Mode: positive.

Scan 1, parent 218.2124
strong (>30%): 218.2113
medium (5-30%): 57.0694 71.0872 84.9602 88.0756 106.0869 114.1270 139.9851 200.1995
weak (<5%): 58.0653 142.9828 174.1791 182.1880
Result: Ion C12H28NO2+, likely [M+H]+ of C12H27NO2; structure open. (p = 0.99). It comes off at 587 s.
Peak formulas, by exact mass: m/z 218.2113 precursor; m/z 114.1270 C7H16N+ (loss of C5H12O2); m/z 106.0869 C4H12NO2+ (loss of C8H16); m/z 88.0756 C4H10NO+ (loss of C8H18O); m/z 58.0653 C3H8N+ (loss of C9H20O2); m/z 57.0694 C4H9+ (loss of C8H19NO2)
Candidates, with the chance of each: 2-[2-hydroxyethyl(octyl)amino]ethanol, CCCCCCCCN(CCO)CCO as [M+H]+ 0.29; Dodecanoic acid, CCCCCCCCCCCC(=O)O as [M+NH4]+ 0.06; something else 0.65

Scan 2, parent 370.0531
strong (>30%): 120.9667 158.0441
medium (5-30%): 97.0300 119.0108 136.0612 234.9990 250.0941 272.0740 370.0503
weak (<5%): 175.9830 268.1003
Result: C10H14N5O7P, seen as [M+Na]+. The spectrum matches adenosine 5'-monophosphate, Nc1ncnc2c1ncn2C1OC(COP(=O)(O)O)C(O)C1O (MSI level 2). Compound class: Purine nucleotides. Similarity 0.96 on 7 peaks. It comes off at 127 s.
Peak formulas, by exact mass: m/z 370.0503 precursor; m/z 158.0441 C5H5N5Na+; m/z 119.0108 C5H4NaO2+

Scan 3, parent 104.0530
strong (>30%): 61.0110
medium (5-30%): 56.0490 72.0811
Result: Ion C4H10NS+, likely [M+H]+ of C4H9NS; structure open. (p = 0.94). It comes off at 119 s.
Peak formulas, by exact mass: m/z 72.0811 C4H10N+ (loss of S); m/z 61.0110 C2H5S+ (loss of C2H5N); m/z 56.0490 C3H6N+ (loss of CH4S)
Candidates for C4H9NS [M+H]+, with the chance of each: 1-methylsulfanylpropan-2-imine, CSCC(C)=N 0.12; 2-methyl-1,3-thiazolidine, CC1NCCS1 0.07; N-cyclopropyl-N-methylthiohydroxylamine, CN(S)C1CC1 0.06; 1-(methylsulfanylmethyl)aziridine, CSCN1CC1 0.04; something else 0.71

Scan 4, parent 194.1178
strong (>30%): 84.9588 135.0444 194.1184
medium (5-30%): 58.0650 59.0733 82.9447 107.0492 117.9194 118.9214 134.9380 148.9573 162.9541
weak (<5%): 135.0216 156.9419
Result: Ion formula C11H16NO2+; adduct and structure open. (p = 1.00). It comes off at 220 s.
Peak formulas, by exact mass: m/z 194.1184 precursor; m/z 135.0444 C8H7O2+ (loss of C3H9N); m/z 107.0492 C7H7O+ (loss of C4H9NO); m/z 58.0650 C3H8N+ (loss of C8H8O2)
Candidates for C11H16NO2 [M]+, with the chance of each: (4-carboxyphenyl)methyl-trimethylazanium, C[N+](C)(C)Cc1ccc(C(=O)O)cc1 0.52; (3-carboxyphenyl)methyl-trimethylazanium, C[N+](C)(C)Cc1cccc(C(=O)O)c1 0.05; something else 0.43

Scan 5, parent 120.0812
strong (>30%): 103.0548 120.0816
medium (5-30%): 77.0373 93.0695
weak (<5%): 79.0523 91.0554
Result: Ion formula C8H10N+; adduct and structure open. (p = 1.00). It comes off at 249 s.
Peak formulas, by exact mass: m/z 120.0816 precursor; m/z 103.0548 C8H7+ (loss of NH3); m/z 93.0695 C7H9+ (loss of HCN)

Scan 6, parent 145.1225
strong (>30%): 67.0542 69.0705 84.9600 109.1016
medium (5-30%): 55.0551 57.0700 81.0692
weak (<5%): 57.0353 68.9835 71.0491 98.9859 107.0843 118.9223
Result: Ion C8H17O2+, likely [M+H]+ of C8H16O2; structure open. (p = 0.93). It comes off at 568 s.
Peak formulas, by exact mass: m/z 109.1016 C8H13+ (loss of 2 H2O); m/z 81.0692 C6H9+ (loss of C2H8O2); m/z 69.0705 C5H9+ (loss of C3H8O2); m/z 67.0542 C5H7+ (loss of C3H10O2); m/z 57.0700 C4H9+ (loss of C4H8O2); m/z 55.0551 C4H7+ (loss of C4H10O2)

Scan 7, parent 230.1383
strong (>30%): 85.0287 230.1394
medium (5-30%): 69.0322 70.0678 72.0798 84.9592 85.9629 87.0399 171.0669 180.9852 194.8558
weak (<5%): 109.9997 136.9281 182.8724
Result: [M+H]+ of CAR 4:1, C11H19NO4 (rule-based lipid annotation). It comes off at 205 s.
Peak formulas, by exact mass: m/z 230.1394 precursor; m/z 85.0287 C4H5O2+ (loss of C7H15NO2)

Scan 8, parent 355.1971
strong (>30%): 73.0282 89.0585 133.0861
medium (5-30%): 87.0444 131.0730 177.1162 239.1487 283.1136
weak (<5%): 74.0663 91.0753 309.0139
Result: Ion formula C15H31O9+; adduct and structure open. Another ion of the same compound would help confirm this. (p = 0.91). It comes off at 469 s.
Peak formulas, by exact mass: m/z 239.1487 C10H23O6+ (loss of C5H8O3); m/z 133.0861 C6H13O3+; m/z 91.0753 C4H11O2+; m/z 87.0444 C4H7O2+; m/z 73.0282 C3H5O2+

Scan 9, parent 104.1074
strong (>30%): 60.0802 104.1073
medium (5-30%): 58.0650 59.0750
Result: [M]+ of C5H14NO: Choline, C[N+](C)(C)CCO. Class: Organonitrogen compounds. (p = 0.93). It comes off at 106 s.
Peak formulas, by exact mass: m/z 104.1073 precursor; m/z 60.0802 C3H10N+ protonated trimethylamine; m/z 58.0650 C3H8N+ dimethyliminium
Candidates for C5H14NO [M]+, with the chance of each: Choline, C[N+](C)(C)CCO 0.93; something else 0.07

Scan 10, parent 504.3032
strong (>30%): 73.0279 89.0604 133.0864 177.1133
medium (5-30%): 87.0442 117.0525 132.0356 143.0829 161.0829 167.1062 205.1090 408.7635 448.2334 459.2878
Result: Ion C21H46NO12+, likely [M+NH4]+ of C21H42O12; structure open. Class: Carboxylic acids and derivatives. (p = 0.91). It comes off at 545 s.
Peak formulas, by exact mass: m/z 177.1133 C8H17O4+; m/z 167.1062 C10H15O2+; m/z 161.0829 C10H11NO+•; m/z 133.0864 C6H13O3+; m/z 89.0604 C4H9O2+; m/z 87.0442 C4H7O2+; m/z 73.0279 C3H5O2+

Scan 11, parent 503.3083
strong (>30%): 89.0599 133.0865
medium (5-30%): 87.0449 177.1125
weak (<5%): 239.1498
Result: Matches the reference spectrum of undecaethylene glycol. Formula C22H46O12, ion [M+H]+, structure OCCOCCOCCOCCOCCOCCOCCOCCOCCOCCOCCO. Class: Organic oxygen compounds > Organooxygen compounds. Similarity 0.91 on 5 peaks. It comes off at 523 s.
Peak formulas, by exact mass: m/z 239.1498 C10H23O6+ (*OCCOCCOCCOCCOCCO); m/z 177.1125 C8H17O4+ (*CCOCCOCCOCCO); m/z 133.0865 C6H13O3+ (*CCOCCOCCO); m/z 89.0599 C4H9O2+ (*CCOCCO); m/z 87.0449 C4H7O2+

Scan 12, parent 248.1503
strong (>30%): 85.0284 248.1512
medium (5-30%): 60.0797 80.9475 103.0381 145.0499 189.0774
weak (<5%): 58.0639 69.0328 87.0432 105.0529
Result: acylcarnitine; CAR 4:0;O; C11H21NO5; [M+H]+. It comes off at 141 s.
Peak formulas, by exact mass: m/z 248.1512 precursor; m/z 145.0499 C6H9O4+ (loss of C5H13NO); m/z 85.0284 C4H5O2+ (loss of C7H17NO3); m/z 69.0328 C4H5O+ (loss of C7H17NO4)

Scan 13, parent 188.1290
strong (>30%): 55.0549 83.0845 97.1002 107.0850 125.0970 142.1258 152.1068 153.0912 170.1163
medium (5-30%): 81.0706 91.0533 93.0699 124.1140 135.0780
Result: Ion C9H18NO3+, likely [M+H]+ of C9H17NO3; structure open. Class: Fatty Acyls. (p = 0.94). It comes off at 508 s.
Peak formulas, by exact mass: m/z 153.0912 C9H13O2+ (loss of H2O + NH3); m/z 152.1068 C9H14NO+ (loss of 2 H2O); m/z 125.0970 C8H13O+ (loss of CH5NO2); m/z 107.0850 C8H11+ (loss of CH7NO3); m/z 93.0699 C7H9+ (loss of C2H9NO3); m/z 81.0706 C6H9+ (loss of C3H9NO3); m/z 55.0549 C4H7+ (loss of C5H11NO3)
Candidates for C9H17NO3 [M+H]+, with the chance of each: 9-amino-9-oxononanoic acid, NC(=O)CCCCCCCC(=O)O 0.52; 8-amino-7-oxononanoic acid, CC(N)C(=O)CCCCCC(=O)O 0.07; 8-amino-2-methyl-8-oxooctanoic acid, CC(CCCCCC(N)=O)C(=O)O 0.05; something else 0.36

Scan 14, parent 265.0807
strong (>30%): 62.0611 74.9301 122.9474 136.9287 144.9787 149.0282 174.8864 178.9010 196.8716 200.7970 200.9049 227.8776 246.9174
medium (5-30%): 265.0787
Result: No annotation. It comes off at 262 s.

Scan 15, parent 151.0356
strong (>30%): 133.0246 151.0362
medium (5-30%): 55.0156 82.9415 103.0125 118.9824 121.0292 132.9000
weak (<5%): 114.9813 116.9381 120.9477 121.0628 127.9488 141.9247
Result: No confident match or formula. It comes off at 266 s.

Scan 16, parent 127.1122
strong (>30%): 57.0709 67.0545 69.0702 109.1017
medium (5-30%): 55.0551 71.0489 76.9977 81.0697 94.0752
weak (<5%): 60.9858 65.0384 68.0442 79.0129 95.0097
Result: Ion C8H15O+, likely [M+H]+ of C8H14O; structure open. Class: Organooxygen compounds. (p = 0.79). It comes off at 567 s.
Peak formulas, by exact mass: m/z 109.1017 C8H13+ (loss of H2O); m/z 81.0697 C6H9+ (loss of C2H6O); m/z 71.0489 C4H7O+ (loss of C4H8); m/z 69.0702 C5H9+ (loss of C3H6O); m/z 67.0545 C5H7+ (loss of C3H8O); m/z 57.0709 C4H9+ (loss of C4H6O); m/z 55.0551 C4H7+ (loss of C4H8O)
Candidates for C8H14O [M+H]+, with the chance of each: sulcatone, CC(=O)CCC=C(C)C 0.22; 5-Octen-2-one, CCC=CCCC(C)=O 0.07; 3,3-dimethylcyclohexan-1-one, CC1(C)CCCC(=O)C1 0.04; 5-Methyl-5-hepten-2-one, CC=C(C)CCC(C)=O 0.03; something else 0.64

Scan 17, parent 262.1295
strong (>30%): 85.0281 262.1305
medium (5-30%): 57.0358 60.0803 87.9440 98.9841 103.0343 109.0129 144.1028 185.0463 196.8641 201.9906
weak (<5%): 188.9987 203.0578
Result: [M+H]+ of CAR 4:1;O2, C11H19NO6 (rule-based lipid annotation). The places of the oxygens and of any double bond are not determined. It comes off at 148 s.
Peak formulas, by exact mass: m/z 262.1305 precursor; m/z 144.1028 C7H14NO2+ (loss of C4H6O4); m/z 109.0129 C2H5O5+ (loss of C9H15NO); m/z 85.0281 C4H5O2+ (loss of C7H15NO4); m/z 60.0803 C3H10N+

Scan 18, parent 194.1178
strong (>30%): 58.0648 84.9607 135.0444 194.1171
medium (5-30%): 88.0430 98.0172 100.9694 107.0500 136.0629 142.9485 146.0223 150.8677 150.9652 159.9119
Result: Ion formula C11H16NO2+; adduct and structure open. (p = 1.00). It comes off at 307 s.
Peak formulas, by exact mass: m/z 194.1171 precursor; m/z 135.0444 C8H7O2+ (loss of C3H9N); m/z 107.0500 C7H7O+ (loss of C4H9NO); m/z 58.0648 C3H8N+ (loss of C8H8O2)
Candidates for C11H16NO2 [M]+, with the chance of each: (4-carboxyphenyl)methyl-trimethylazanium, C[N+](C)(C)Cc1ccc(C(=O)O)cc1 0.52; (3-carboxyphenyl)methyl-trimethylazanium, C[N+](C)(C)Cc1cccc(C(=O)O)c1 0.05; something else 0.43

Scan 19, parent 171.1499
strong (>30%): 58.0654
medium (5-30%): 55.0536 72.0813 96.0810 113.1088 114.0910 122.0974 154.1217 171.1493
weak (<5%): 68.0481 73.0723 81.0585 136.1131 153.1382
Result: Ion C9H19N2O+, likely [M+H]+ of C9H18N2O; structure open. (p = 0.97). It comes off at 150 s.
Peak formulas, by exact mass: m/z 171.1493 precursor; m/z 122.0974 C8H12N+ (loss of CH7NO); m/z 114.0910 C6H12NO+ (loss of C3H7N); m/z 96.0810 C6H10N+ (loss of C3H9NO); m/z 72.0813 C4H10N+ (loss of C5H9NO); m/z 58.0654 C3H8N+ (loss of C6H11NO); m/z 55.0536 C4H7+ (loss of C5H12N2O)
Candidates for C9H18N2O [M+H]+, with the chance of each: CC1(C)CC(=NO)CC(C)(C)N1 0.38; something else 0.62

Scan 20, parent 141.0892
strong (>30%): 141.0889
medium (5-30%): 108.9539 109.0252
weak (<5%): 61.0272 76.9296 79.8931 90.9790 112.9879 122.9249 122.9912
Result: No confident match or formula. It comes off at 327 s.

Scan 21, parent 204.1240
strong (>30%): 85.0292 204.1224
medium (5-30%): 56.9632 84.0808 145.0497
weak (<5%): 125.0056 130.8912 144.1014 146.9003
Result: Ion formula C9H18NO4+; adduct and structure open. Class: Carboxylic acids and derivatives. (p = 1.00). It comes off at 140 s.
Peak formulas, by exact mass: m/z 204.1224 precursor; m/z 145.0497 C6H9O4+ (loss of C3H9N); m/z 85.0292 C4H5O2+ (loss of C5H13NO2); m/z 84.0808 C5H10N+ (loss of C4H8O4)

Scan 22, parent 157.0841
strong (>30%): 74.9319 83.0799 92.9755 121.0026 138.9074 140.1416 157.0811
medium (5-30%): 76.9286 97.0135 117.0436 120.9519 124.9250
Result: Not annotated. It comes off at 285 s.

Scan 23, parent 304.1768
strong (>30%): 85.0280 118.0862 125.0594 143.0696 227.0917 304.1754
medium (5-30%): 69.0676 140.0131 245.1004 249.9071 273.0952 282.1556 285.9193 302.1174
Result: [M+H]+ of CAR 7:1;O2, C14H25NO6 (rule-based lipid annotation). Only the carbons, unsaturation and extra oxygens of the chain are known. It comes off at 306 s.
Peak formulas, by exact mass: m/z 304.1754 precursor; m/z 227.0917 C11H15O5+ (loss of C3H11NO); m/z 143.0696 C7H11O3+ (loss of C7H15NO3); m/z 125.0594 C7H9O2+ (loss of C7H17NO4); m/z 118.0862 C5H12NO2+ (loss of C9H14O4); m/z 85.0280 C4H5O2+

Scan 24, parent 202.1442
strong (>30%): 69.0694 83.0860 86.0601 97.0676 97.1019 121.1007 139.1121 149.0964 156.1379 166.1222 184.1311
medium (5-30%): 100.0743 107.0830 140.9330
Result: Ion C10H20NO3+, likely [M+H]+ of C10H19NO3; structure open. (p = 0.95). It comes off at 602 s.
Peak formulas, by exact mass: m/z 166.1222 C10H16NO+ (loss of 2 H2O); m/z 156.1379 C9H18NO+ (loss of CH2O2); m/z 149.0964 C10H13O+ (loss of 2 H2O + NH3); m/z 139.1121 C9H15O+ (loss of CH5NO2); m/z 121.1007 C9H13+ (loss of CH7NO3); m/z 97.1019 C7H13+ (loss of C3H7NO3); m/z 86.0601 C4H8NO+ (loss of C6H12O2); m/z 83.0860 C6H11+ (loss of C4H9NO3); m/z 69.0694 C5H9+ (loss of C5H11NO3)
Candidates for C10H19NO3 [M+H]+, with the chance of each: 10-amino-10-oxodecanoic acid, NC(=O)CCCCCCCCC(=O)O 0.45; something else 0.55

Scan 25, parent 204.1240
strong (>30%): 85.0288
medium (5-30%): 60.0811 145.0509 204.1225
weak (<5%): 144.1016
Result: Ion formula C9H18NO4+; adduct and structure open. Class: Carboxylic acids and derivatives. (p = 1.00). It comes off at 109 s.
Peak formulas, by exact mass: m/z 204.1225 precursor; m/z 144.1016 C7H14NO2+ (loss of C2H4O2); m/z 85.0288 C4H5O2+ (loss of C5H13NO2); m/z 60.0811 C3H10N+ (loss of C6H8O4)

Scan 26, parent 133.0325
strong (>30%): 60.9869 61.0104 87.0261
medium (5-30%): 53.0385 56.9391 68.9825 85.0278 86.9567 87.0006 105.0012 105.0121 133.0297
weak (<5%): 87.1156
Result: Ion formula C5H9O2S+; adduct and structure open. (p = 0.99). It comes off at 121 s.
Peak formulas, by exact mass: m/z 105.0012 C3H5O2S+ (loss of C2H4); m/z 87.0261 C4H7S+ (loss of CH2O2); m/z 85.0278 C4H5O2+ (loss of CH4S); m/z 61.0104 C2H5S+ (loss of C3H4O2); m/z 53.0385 C4H5+ (loss of CH4O2S)
Candidates, with the chance of each: 2-hydroxy-4-(methylthio)butanoate, CSCCC(O)C(=O)O as [M+H-H2O]+ 0.26; 4-methylsulfanylbut-3-enoic acid, CSC=CCC(=O)O as [M+H]+ 0.06; something else 0.68

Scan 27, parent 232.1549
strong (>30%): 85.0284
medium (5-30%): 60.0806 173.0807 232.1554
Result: Fragments are those of a acylcarnitine. Mass fits CAR 4:0, C11H21NO4, as [M+H]+. It comes off at 246 s.
Peak formulas, by exact mass: m/z 232.1554 precursor; m/z 173.0807 C8H13O4+ (loss of C3H9N); m/z 85.0284 C4H5O2+ (loss of C7H17NO2); m/z 60.0806 C3H10N+ (loss of C8H12O4)

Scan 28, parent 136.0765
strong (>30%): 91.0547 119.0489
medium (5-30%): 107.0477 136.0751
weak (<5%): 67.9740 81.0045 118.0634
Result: Ion formula C8H10NO+; adduct and structure open. (p = 1.00). It comes off at 170 s.
Peak formulas, by exact mass: m/z 136.0751 precursor; m/z 119.0489 C8H7O+ (loss of NH3); m/z 91.0547 C7H7+ (loss of CH3NO)

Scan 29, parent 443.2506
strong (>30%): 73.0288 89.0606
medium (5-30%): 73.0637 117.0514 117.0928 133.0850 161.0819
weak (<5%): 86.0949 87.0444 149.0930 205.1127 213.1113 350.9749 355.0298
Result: Ion formula C19H39O11+; adduct and structure open. Another ion of the same compound would help confirm this. (p = 0.92). It comes off at 522 s.
Peak formulas, by exact mass: m/z 161.0819 C7H13O4+; m/z 89.0606 C4H9O2+; m/z 87.0444 C4H7O2+; m/z 73.0288 C3H5O2+

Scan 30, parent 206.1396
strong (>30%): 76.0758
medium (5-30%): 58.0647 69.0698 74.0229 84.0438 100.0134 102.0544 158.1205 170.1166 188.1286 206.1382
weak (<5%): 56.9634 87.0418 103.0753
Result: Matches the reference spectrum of Dexpanthenol. Formula C9H19NO4, ion [M+H]+, structure CC(C)(CO)C(O)C(=O)NCCCO. Stereochemistry is not determined. Belongs to Lipids and lipid-like molecules > Fatty Acyls. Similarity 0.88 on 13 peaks. It comes off at 288 s.
Peak formulas, by exact mass: m/z 206.1382 precursor; m/z 188.1286 C9H18NO3+ (loss of H2O); m/z 103.0753 C5H11O2+ (*C(O)C(C)(C)CO); m/z 102.0544 C4H8NO2+ (*C(=O)NCCCO); m/z 84.0438 C4H6NO+ (loss of C5H14O3); m/z 76.0758 C3H10NO+ (loss of C6H10O3); m/z 74.0229 C2H4NO2+ (loss of C7H16O2); m/z 69.0698 C5H9+ (loss of C4H11NO4); m/z 58.0647 C3H8N+ (loss of C6H12O4)

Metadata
Source: Mus musculus
Instrument: 6545 Q-TOF LC/MS
Material: bronchoalveolar lavage fluid
Extract: chloroform-methanol-water (1:3:1)
Health: healthy
Latitude and longitude as deposited: 40.00 N, 83.02 W
Treatment: untreated control
Title: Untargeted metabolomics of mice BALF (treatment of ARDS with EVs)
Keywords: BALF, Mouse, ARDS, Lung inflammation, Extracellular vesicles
